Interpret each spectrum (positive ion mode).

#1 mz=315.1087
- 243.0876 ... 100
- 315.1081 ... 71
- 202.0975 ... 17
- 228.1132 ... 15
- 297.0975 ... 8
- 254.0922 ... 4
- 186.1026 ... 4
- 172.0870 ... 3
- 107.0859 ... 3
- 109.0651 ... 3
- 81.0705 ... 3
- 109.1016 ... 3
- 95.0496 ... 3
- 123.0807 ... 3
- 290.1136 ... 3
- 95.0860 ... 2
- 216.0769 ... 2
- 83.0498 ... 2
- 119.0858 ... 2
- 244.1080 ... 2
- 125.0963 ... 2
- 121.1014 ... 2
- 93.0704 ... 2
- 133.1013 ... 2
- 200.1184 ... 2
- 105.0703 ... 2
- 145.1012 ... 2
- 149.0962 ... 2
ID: Likely formula C15H14N4O4 ([M+H]+, ion C15H15N4O4+). Retention 6.2 min.
Assigned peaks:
- 202.0975: C11H12N3O+
- 228.1132: C13H14N3O+
- 243.0876: C12H11N4O2+
- 254.0922: C14H12N3O2+
- 297.0975: C15H13N4O3+
- 315.1081: C15H15N4O4+ (precursor)

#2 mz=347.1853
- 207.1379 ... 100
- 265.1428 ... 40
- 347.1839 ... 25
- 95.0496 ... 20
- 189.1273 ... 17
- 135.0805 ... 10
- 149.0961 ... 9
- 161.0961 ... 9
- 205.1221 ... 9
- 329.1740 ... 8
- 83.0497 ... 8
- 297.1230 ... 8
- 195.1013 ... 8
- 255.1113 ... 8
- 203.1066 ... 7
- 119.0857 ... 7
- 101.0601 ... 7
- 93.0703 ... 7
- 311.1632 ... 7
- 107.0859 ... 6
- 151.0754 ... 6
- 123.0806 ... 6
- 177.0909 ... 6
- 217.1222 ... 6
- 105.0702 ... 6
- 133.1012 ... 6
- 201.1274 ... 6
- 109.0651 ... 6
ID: Composition C20H27O5+; not identified further. Retention 6.2 min.
Assigned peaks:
- 83.0497: C5H7O+
- 93.0703: C7H9+
- 95.0496: C6H7O+
- 101.0601: C5H9O2+
- 105.0702: C8H9+
- 107.0859: C8H11+
- 109.0651: C7H9O+
- 119.0857: C9H11+
- 151.0754: C9H11O2+
- 161.0961: C11H13O+
- 177.0909: C11H13O2+
- 189.1273: C13H17O+
- 195.1013: C11H15O3+
- 201.1274: C14H17O+
- 203.1066: C13H15O2+
- 205.1221: C13H17O2+
- 207.1379: C13H19O2+
- 217.1222: C14H17O2+
- 265.1428: C15H21O4+
- 329.1740: C20H25O4+
- 347.1839: C20H27O5+ (precursor)

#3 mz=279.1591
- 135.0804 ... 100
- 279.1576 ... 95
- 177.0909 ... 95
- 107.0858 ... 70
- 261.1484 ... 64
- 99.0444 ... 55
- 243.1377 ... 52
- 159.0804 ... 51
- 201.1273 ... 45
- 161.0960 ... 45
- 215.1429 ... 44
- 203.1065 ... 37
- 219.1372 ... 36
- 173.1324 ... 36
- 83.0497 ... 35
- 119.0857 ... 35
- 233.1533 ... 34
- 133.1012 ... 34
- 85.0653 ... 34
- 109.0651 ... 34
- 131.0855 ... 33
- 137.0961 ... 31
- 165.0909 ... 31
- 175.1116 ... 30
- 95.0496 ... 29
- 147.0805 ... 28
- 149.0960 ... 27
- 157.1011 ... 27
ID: Unknown. Retention 6.2 min.

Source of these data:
Study organism: Bacillariophyta
Acquired on: Q Exactive
Preparation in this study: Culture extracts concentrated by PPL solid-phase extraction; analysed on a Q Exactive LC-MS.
Study design: The design appears to include several culture groups (coded 1, 2 and C) with blanks and a pooled QC.
Extract: PPL solid-phase extraction
Project: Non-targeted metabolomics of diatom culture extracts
Tags: Diatom, Exometabolome, Environmental Metabolomics
